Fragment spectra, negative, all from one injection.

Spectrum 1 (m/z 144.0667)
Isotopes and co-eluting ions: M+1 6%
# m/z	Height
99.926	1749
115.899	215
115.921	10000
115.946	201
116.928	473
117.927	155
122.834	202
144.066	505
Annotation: No confident match or formula. Eluted at 7.7 min. CE 57.

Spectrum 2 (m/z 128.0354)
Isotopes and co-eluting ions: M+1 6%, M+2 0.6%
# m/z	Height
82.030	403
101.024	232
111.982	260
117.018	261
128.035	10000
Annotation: Ion formula C5H6NO3-; adduct and structure open. (p = 1.00). Eluted at 6.3 min. CE 57.
Peaks: 128.035 precursor; 101.024 C4H5O3- loss of HCN; 82.030 C4H4NO- loss of CH2O2

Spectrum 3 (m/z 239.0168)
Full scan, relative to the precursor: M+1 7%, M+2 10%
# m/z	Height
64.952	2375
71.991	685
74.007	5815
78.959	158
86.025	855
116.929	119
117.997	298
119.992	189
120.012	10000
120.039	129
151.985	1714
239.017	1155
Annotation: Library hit: Cystine; C6H12N2O4S2; [M-H]-; NC(CSSCC(N)C(=O)O)C(=O)O. Class: Carboxylic acids and derivatives. Eluted at 9.9 min. CE 57.
Peaks: 239.017 precursor; 151.985 C3H6NO2S2- loss of C3H5NO2; 120.012 C3H6NO2S- loss of C3H5NO2S; 117.997 C3H4NO2S- loss of C3H7NO2S; 86.025 C3H4NO2- loss of C3H7NO2S2; 74.007 C2H4NS- loss of C4H7NO4S; 71.991 C2H2NS- loss of C4H9NO4S; 64.952 HS2- loss of C6H10N2O4

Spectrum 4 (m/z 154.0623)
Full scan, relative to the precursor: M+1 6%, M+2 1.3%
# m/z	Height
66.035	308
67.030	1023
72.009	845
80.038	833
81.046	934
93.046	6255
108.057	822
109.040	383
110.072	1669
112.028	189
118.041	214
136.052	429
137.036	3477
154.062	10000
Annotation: Level 2: histidine | C6H9N3O2 | [M-H]- | NC(Cc1cnc[nH]1)C(=O)O. (Carboxylic acids and derivatives). Eluted at 9.5 min. CE 57.
Peaks: 154.062 precursor; 137.036 C6H5N2O2- loss of NH3; 136.052 C6H6N3O- loss of H2O; 118.041 C6H4N3- loss of 2 H2O; 110.072 C5H8N3- loss of CO2; 109.040 C5H5N2O- loss of CH3NO; 108.057 C5H6N3- loss of CH2O2; 93.046 C5H5N2- loss of CH3NO2; 81.046 C4H5N2- from *Cc1cnc[nH]1; 80.038 C4H4N2-•; 72.009 C2H2NO2- loss of C4H6N2; 67.030 C3H3N2- loss of C3H5NO2; 66.035 C4H4N- loss of C2H4N2O2

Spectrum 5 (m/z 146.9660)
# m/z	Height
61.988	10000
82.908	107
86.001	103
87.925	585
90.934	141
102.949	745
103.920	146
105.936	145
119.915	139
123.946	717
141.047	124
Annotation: Unassigned. Eluted at 11.1 min. CE 57.

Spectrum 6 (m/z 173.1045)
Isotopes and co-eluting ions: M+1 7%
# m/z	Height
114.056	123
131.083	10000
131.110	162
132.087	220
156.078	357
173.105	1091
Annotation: [M-H]- of C6H14N4O2: Arginine, NC(N)=NCCCC(N)C(=O)O. Class: Carboxylic acids and derivatives. (p = 0.92). Eluted at 9.5 min. CE 57.
Ranked candidates for C6H14N4O2 [M-H]-: 92% Arginine, NC(N)=NCCCC(N)C(=O)O; 8% something else
Peaks: 173.105 precursor; 131.083 C5H11N2O2- loss of CH2N2

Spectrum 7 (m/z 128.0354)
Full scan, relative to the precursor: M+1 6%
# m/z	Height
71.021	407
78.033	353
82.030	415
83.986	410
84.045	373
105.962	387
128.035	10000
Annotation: Ion formula C5H6NO3-; adduct and structure open. (p = 0.94). Eluted at 11.9 min. CE 57.
Peaks: 128.035 precursor; 84.045 C4H6NO- loss of CO2; 83.986 C3O3-•; 82.030 C4H4NO- loss of CH2O2

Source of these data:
Source given for the study: Eggerthella lenta
Mass spectrometer: Thermo Q Exactive HF hybrid Orbitrap
This injection: arg group: HR; strain: 2243; chromatography: HILIC; ACQUITY UPLC BEH Amide (150 x 2.1mm,1.7um); material: Bacterial culture supernatant; time point: TP3
Title: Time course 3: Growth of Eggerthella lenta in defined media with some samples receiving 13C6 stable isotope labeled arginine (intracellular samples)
